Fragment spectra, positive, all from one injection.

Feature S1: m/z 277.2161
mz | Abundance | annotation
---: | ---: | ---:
277.216 | 100 | C18H29O2+ precursor
149.132 | 19 | C11H17+
135.117 | 27 | C10H15+
121.101 | 25 | 
107.085 | 30 | C8H11+
95.086 | 25 | C7H11+
93.070 | 51 | C7H9+
81.070 | 28 | C6H9+
79.054 | 24 | C6H7+
67.055 | 22 | C5H7+
ID: Composition C18H29O2+; not identified further. RT 417 s.

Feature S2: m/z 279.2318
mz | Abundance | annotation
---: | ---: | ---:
279.232 | 69 | C18H31O2+ precursor
135.117 | 28 | C10H15+
121.101 | 33 | 
109.101 | 52 | C8H13+
107.085 | 29 | C8H11+
95.085 | 94 | C7H11+
93.070 | 32 | C7H9+
81.070 | 100 | C6H9+
69.070 | 28 | C5H9+
67.055 | 74 | C5H7+
ID: Composition C18H31O2+; not identified further. RT 428 s.

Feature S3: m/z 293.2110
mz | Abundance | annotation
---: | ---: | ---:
293.211 | 100 | C18H29O3+ precursor
275.201 | 23 | C18H27O2+ (H2O lost)
163.112 | 16 | C11H15O+
151.112 | 87 | C10H15O+
109.101 | 24 | C8H13+
95.086 | 43 | C7H11+
95.049 | 37 | C6H7O+
93.070 | 17 | C7H9+
81.070 | 52 | C6H9+
67.055 | 33 | C5H7+
ID: Composition C18H29O3+; not identified further. RT 426 s.

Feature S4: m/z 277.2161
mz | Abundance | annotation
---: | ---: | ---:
277.216 | 100 | C18H29O2+ precursor
149.132 | 24 | C11H17+
135.117 | 31 | C10H15+
121.101 | 35 | 
107.086 | 38 | C8H11+
95.085 | 29 | C7H11+
93.070 | 55 | C7H9+
81.070 | 30 | C6H9+
79.054 | 29 | C6H7+
67.055 | 24 | C5H7+
ID: Composition C18H29O2+; not identified further. RT 440 s.

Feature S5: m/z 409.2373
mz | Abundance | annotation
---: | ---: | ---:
409.238 | 38 | C26H33O4+ precursor
391.227 | 55 | C26H31O3+ (H2O lost)
367.225 | 27 | C24H31O3+ (C2H2O lost)
349.216 | 39 | C24H29O2+ (C2H4O2 lost)
175.112 | 100 | C12H15O+
173.096 | 37 | C12H13O+
147.080 | 45 | C10H11O+
107.086 | 26 | C8H11+
95.085 | 31 | C7H11+
81.070 | 34 | C6H9+
ID: Ion formula probably C26H33O4+. RT 430 s.

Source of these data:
Source given for the study: environmental samples
Acquired on: Q Exactive
Method: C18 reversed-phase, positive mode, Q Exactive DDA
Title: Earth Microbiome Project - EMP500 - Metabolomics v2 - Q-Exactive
